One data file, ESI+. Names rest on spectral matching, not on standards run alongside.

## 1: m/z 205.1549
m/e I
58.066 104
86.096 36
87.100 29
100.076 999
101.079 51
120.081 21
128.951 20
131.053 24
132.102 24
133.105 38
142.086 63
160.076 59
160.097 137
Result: Assigned ions: 160.097 C7H14NO3+, 142.086 C7H12NO2+, 100.076 C5H10NO+, 58.066 C3H8N+. Ion formula C9H21N2O3+; adduct and structure open. Estimated probability 0.98. RT 0.6 min.

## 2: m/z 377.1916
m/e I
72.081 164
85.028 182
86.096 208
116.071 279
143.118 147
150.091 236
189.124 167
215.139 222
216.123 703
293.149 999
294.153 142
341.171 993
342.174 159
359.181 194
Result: Fragment formulas: 341.171 C16H25N2O6+, 293.149 C15H21N2O4+, 216.123 C10H18NO4+, 116.071 C5H10NO2+. C16H29N2O8+; most likely C16H28N2O8 as [M+H]+. No structure assigned. Class: Carboxylic acids and derivatives. Estimated probability 0.88. RT 0.6 min.
Candidates for C16H28N2O8 [M+H]+, with the chance of each: CC(C)C(NCC(=O)C(O)C(O)C(O)CO)C(=O)N1CCCC1C(=O)O (in silico): 9% | CC(C)C(NCC1(O)OC(CO)C(O)C1O)C(=O)N1CCCC1C(=O)O (in silico): 5% | something else: 86%

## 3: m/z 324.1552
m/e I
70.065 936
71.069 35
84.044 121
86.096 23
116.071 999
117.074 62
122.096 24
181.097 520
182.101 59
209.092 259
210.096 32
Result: C15H22N3O5+; most likely C15H21N3O5 as [M+H]+. No structure assigned. Estimated probability 0.97. RT 0.7 min.
Candidates, with the chance of each: O=C1CCC(C(=O)N2CCCC2C(=O)N2CCCC2C(=O)O)N1 as [M+H]+ (in silico): 23% | Glu-Pro-Pro, NC(CCC(=O)O)C(=O)N1CCCC1C(=O)N1CCCC1C(=O)O as [M+H-H2O]+: 5% | something else: 72%

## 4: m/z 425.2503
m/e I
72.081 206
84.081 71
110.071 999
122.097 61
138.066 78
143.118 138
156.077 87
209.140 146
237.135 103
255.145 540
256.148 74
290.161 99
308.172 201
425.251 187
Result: C19H33N6O5+; most likely C19H32N6O5 as [M+H]+. No structure assigned. Class: Polypeptides. Estimated probability 1.00. RT 0.7 min.

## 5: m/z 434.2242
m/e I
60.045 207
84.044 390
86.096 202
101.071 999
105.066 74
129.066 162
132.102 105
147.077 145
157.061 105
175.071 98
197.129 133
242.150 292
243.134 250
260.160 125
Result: C17H32N5O8+; most likely C17H31N5O8 as [M+H]+. No structure assigned. Class: Polypeptides. Estimated probability 0.99. RT 0.7 min.

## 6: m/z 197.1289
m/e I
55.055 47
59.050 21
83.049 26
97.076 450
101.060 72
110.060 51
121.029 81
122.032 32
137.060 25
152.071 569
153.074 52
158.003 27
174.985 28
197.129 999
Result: Ion formula C10H17N2O2+; adduct and structure open. Estimated probability 0.94. RT 0.8 min.

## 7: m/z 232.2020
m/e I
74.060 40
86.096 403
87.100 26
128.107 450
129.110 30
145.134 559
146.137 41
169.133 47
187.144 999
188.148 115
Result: C11H26N3O2+; most likely C11H22N2O2 as [M+NH4]+. No structure assigned. Class: Carboxylic acids and derivatives. Estimated probability 0.90. RT 0.8 min.

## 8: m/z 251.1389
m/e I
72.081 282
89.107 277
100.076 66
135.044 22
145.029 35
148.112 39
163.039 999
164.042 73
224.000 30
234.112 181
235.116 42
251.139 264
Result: Tentative: Caffeoyl putrescin (C13H18N2O3, [M+H]+), NCCCCNC(=O)C=Cc1ccc(O)c(O)c1, or a close isomer. Belongs to Cinnamic acids and derivatives. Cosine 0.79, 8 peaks. RT 0.8 min.

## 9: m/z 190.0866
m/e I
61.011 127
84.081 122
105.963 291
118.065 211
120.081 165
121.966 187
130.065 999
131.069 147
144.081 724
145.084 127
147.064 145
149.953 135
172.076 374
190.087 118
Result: Assigned ions: 144.081 C10H10N+, 130.065 C9H8N+. C11H12NO2+; most likely C11H11NO2 as [M+H]+. No structure assigned. Class: Indoles and derivatives. Estimated probability 0.93. RT 1.0 min.
Candidates for C11H11NO2 [M+H]+, with the chance of each: 2-hydroxy-3-(1H-indol-3-yl)propanal, O=CC(O)Cc1c[nH]c2ccccc12: 40% | Indole-3-propionic acid, O=C(O)CCc1c[nH]c2ccccc12: 8% | 1-hydroxy-1-(1H-indol-3-yl)propan-2-one, CC(=O)C(O)c1c[nH]c2ccccc12: 3% | 2-hydroxy-3-(1H-indol-2-yl)propanal, O=CC(O)Cc1cc2ccccc2[nH]1: 3% | something else: 46%

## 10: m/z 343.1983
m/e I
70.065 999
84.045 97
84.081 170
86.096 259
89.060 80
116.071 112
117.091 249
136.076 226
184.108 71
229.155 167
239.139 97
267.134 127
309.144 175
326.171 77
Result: Fragment formulas: 117.091 C6H13O2+, 86.096 C5H12N+, 70.065 C4H8N+. C15H27N4O5+; most likely C15H26N4O5 as [M+H]+. No structure assigned. Estimated probability 0.94. RT 1.1 min.

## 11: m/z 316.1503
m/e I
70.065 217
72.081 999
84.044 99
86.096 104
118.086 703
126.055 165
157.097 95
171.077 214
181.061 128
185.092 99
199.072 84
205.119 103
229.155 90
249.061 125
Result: Ion formula C13H22N3O6+; adduct and structure open. Estimated probability 0.99. RT 1.1 min.

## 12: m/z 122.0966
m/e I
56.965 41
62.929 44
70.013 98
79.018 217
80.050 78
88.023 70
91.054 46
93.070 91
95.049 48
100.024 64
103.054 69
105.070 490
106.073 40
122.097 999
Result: C8H12N+; most likely C8H11N as [M+H]+. No structure assigned. Estimated probability 0.96. RT 1.2 min.
Candidates for C8H11N [M+H]+, with the chance of each: Phenethylamine, NCCc1ccccc1: 18% | 2-methyl-6-methylidenecyclohexa-2,4-dien-1-amine, C=C1C=CC=C(C)C1N: 4% | something else: 78%

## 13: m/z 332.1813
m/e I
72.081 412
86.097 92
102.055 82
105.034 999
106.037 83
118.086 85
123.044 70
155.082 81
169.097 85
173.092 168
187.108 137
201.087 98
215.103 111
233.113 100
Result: C14H26N3O6+; most likely C14H25N3O6 as [M+H]+. No structure assigned. Estimated probability 0.98. RT 1.2 min.
Candidates for C14H25N3O6 [M+H]+, with the chance of each: Asp-Val-Val, CC(C)C(NC(=O)C(NC(=O)C(N)CC(=O)O)C(C)C)C(=O)O: 6% | Val-Asp-Val, CC(C)C(N)C(=O)NC(CC(=O)O)C(=O)NC(C(=O)O)C(C)C: 4% | something else: 90%

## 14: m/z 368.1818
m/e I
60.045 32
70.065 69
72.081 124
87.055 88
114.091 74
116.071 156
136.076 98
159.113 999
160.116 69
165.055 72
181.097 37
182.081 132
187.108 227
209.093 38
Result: C17H26N3O6+; most likely C17H25N3O6 as [M+H]+. No structure assigned. Class: Polypeptides. Estimated probability 0.98. RT 1.2 min.
Candidates for C17H25N3O6 [M+H]+, with the chance of each: Ser-Val-Tyr, CC(C)C(NC(=O)C(N)CO)C(=O)NC(Cc1ccc(O)cc1)C(=O)O: 49% | something else: 51%

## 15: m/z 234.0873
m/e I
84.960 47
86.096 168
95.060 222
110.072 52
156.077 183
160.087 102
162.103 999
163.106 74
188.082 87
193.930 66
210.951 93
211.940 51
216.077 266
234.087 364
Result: Ion formula C11H12N3O3+; adduct and structure open. Estimated probability 0.97. RT 1.3 min.
Candidates for C11H11N3O3 [M+H]+, with the chance of each: O=Cc1cccn1C(Cc1cnc[nH]1)C(=O)O (in silico): 16% | something else: 84%

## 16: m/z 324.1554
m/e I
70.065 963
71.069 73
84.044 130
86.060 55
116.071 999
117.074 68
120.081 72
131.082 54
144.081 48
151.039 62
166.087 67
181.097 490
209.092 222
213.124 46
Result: Peaks explained: 209.092 C10H13N2O3+, 181.097 C9H13N2O2+, 120.081 C8H10N+, 116.071 C5H10NO2+, 84.044 C4H6NO+, 70.065 C4H8N+. C15H22N3O5+; most likely C15H21N3O5 as [M+H]+. No structure assigned. Estimated probability 0.96. RT 1.3 min.
Candidates, with the chance of each: O=C1CCC(C(=O)N2CCCC2C(=O)N2CCCC2C(=O)O)N1 as [M+H]+ (in silico): 23% | Glu-Pro-Pro, NC(CCC(=O)O)C(=O)N1CCCC1C(=O)N1CCCC1C(=O)O as [M+H-H2O]+: 5% | something else: 72%

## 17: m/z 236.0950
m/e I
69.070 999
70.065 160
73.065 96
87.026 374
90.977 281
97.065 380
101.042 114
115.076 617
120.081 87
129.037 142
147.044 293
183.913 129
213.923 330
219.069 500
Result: C9H18NO4S+; most likely C9H17NO4S as [M+H]+. No structure assigned. Class: Carboxylic acids and derivatives. Estimated probability 0.96. RT 1.4 min.
Candidates for C9H17NO4S [M+H]+, with the chance of each: 6-(2-amino-2-carboxyethyl)sulfanylhexanoic acid, NC(CSCCCCCC(=O)O)C(=O)O: 41% | CCCC(CC(=O)O)SCC(N)C(=O)O (in silico): 3% | something else: 56%

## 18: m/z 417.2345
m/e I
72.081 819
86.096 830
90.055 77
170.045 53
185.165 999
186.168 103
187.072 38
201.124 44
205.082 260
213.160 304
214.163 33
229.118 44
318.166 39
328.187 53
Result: C18H33N4O7+; most likely C18H32N4O7 as [M+H]+. No structure assigned. Class: Polypeptides. Estimated probability 0.98. RT 1.5 min.

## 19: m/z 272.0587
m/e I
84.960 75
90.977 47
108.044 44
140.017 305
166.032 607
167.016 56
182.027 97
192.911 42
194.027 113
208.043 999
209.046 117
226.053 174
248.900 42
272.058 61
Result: Fragments: 226.053 C10H12NO3S+, 208.043 C10H10NO2S+, 194.027 C9H8NO2S+, 182.027 C8H8NO2S+, 166.032 C8H8NOS+, 140.017 C6H6NOS+. C11H14NO5S+; most likely C11H13NO5S as [M+H]+. No structure assigned. Estimated probability 0.99. RT 1.5 min.
Candidates for C11H13NO5S [M+H]+, with the chance of each: CC(=O)Nc1ccc(O)c(SCC(O)C(=O)O)c1 (in silico): 22% | something else: 78%

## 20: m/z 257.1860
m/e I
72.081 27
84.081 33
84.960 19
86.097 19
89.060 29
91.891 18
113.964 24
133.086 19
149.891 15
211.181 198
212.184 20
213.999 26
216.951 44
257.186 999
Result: Ion formula C13H25N2O3+; adduct and structure open. Class: Carboxylic acids and derivatives. Estimated probability 0.99. RT 1.5 min.

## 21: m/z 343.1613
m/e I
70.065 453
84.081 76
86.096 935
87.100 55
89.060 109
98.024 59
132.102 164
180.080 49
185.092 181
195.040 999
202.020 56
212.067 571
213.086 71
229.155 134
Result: Assigned ions: 212.067 C8H10N3O4+, 195.040 C8H7N2O4+, 86.096 C5H12N+. C14H23N4O6+; most likely C14H22N4O6 as [M+H]+. No structure assigned. Class: Carboxylic acids and derivatives. Estimated probability 0.96. RT 1.6 min.

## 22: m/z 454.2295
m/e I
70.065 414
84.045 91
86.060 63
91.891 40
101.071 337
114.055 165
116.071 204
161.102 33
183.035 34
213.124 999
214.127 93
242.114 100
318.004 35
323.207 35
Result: C20H32N5O7+; most likely C20H31N5O7 as [M+H]+. No structure assigned. Class: Polypeptides. Estimated probability 0.97. RT 1.8 min.
Candidates for C20H31N5O7 [M+H]+, with the chance of each: CC(=O)NC(C)C(=O)NC(CCC(N)=O)C(=O)N1CCCC1C(=O)N1CCCC1C(=O)O (in silico): 22% | something else: 78%

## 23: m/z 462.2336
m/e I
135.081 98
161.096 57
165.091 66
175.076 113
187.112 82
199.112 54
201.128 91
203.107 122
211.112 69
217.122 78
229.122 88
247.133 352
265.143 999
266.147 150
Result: Fragments: 265.143 C15H21O4+, 247.133 C15H19O3+, 203.107 C13H15O2+, 201.128 C14H17O+, 175.076 C11H11O2+, 135.081 C9H11O+. C21H36NO10+; most likely C21H32O10 as [M+NH4]+. No structure assigned. Class: Prenol lipids. Estimated probability 0.99. RT 1.9 min.
Candidates for C21H32O10 [M+NH4]+, with the chance of each: dihydrophaseic acid 4-O-glucoside, CC(C=CC1(O)C2(C)COC1(C)CC(OC1OC(CO)C(O)C(O)C1O)C2)=CC(=O)O: 28% | CC1C2(OC3OC(CO)C(O)C(O)C3O)CC34CC(=O)OC3(CC(O)C4C)C1(C)CO2: 5% | something else: 67%

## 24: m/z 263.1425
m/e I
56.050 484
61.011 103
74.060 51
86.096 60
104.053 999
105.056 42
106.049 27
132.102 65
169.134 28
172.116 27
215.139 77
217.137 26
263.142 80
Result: Fragments: 104.053 C4H10NS+, 61.011 C2H5S+, 56.050 C3H6N+. Ion formula C11H23N2O3S+; adduct and structure open. Class: Carboxylic acids and derivatives. Estimated probability 1.00. RT 1.9 min.

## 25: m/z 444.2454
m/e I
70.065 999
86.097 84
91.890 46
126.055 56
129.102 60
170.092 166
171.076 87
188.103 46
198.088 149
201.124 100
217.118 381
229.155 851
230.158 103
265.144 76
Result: C19H34N5O7+; most likely C19H33N5O7 as [M+H]+. No structure assigned. Class: Polypeptides. Estimated probability 0.94. RT 1.9 min.

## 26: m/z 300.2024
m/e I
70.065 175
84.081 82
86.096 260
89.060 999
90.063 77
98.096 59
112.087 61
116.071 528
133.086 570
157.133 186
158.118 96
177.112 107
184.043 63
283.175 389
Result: Assigned ions: 283.175 C12H27O7+, 158.118 C8H16NO2+, 133.086 C6H13O3+, 89.060 C4H9O2+. Ion formula C12H30NO7+; adduct and structure open. Class: Organooxygen compounds. Estimated probability 1.00. RT 1.9 min.

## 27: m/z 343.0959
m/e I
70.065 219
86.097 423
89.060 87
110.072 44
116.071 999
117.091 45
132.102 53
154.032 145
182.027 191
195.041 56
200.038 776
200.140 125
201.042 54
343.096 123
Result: Main product ions: 200.038 C8H10NO3S+, 116.071 C5H10NO2+, 86.097 C5H12N+. C14H19N2O6S+; most likely C14H18N2O6S as [M+H]+. No structure assigned. Class: Carboxylic acids and derivatives. Estimated probability 0.94. RT 2.0 min.

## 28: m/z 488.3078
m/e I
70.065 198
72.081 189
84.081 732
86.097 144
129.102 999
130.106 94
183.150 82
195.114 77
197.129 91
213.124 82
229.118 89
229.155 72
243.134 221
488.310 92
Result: Main product ions: 243.134 C11H19N2O4+, 129.102 C6H13N2O+, 86.097 C5H12N+, 84.081 C5H10N+, 72.081 C4H10N+, 70.065 C4H8N+. C22H42N5O7+; most likely C22H41N5O7 as [M+H]+. No structure assigned. Estimated probability 0.94. RT 2.0 min.

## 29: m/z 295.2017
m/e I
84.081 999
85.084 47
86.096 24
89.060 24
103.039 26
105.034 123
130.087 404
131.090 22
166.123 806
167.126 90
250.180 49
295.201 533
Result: Tentative composition C16H27N2O3+. Estimated probability 0.76. RT 2.0 min.

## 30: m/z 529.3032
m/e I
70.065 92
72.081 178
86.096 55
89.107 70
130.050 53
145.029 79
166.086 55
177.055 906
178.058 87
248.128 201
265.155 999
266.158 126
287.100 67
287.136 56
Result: Ion formula C28H41N4O6+; adduct and structure open. Estimated probability 0.99. RT 2.0 min.

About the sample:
Species: Homo sapiens
Instrument: Q Exactive
Preparation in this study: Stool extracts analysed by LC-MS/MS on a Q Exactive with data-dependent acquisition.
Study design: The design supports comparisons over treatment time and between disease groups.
Time: week 0
Material: feces
Clinical group: inflammatory bowel disease
Data set: Untargeted Metabolomics Samples UCSD
MassIVE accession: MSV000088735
